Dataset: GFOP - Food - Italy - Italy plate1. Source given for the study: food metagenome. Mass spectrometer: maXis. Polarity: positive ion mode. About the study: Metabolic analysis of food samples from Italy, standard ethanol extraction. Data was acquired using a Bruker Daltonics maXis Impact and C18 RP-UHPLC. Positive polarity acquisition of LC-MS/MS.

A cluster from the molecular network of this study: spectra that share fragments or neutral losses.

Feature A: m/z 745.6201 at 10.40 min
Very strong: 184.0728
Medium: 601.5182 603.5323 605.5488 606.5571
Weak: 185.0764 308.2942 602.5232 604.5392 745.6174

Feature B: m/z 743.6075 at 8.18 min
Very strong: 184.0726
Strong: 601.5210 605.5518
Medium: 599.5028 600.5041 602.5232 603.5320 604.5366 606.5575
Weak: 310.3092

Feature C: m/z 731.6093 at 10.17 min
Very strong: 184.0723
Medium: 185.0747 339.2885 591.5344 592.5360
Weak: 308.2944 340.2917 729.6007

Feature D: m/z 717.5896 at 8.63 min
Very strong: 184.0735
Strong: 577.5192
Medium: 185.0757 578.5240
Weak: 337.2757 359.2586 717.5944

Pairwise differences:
A = B +H2 (2.0126)
A = D +C2H4 (28.0305)
A = C +CH2 (14.0109)

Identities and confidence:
A: Level 3: SM 37:1;O2 | C42H85N2O6P | [M+H]+.
B: Fragments are those of a sphingomyelin. Mass fits SM 37:2;O2, C42H83N2O6P, as [M+H]+.
D: Level 3: SM 35:1;O2 | C40H81N2O6P | [M+H]+.
C: Fragments are those of a sphingomyelin. Mass fits SM 36:1;O2, C41H83N2O6P, as [M+H]+.
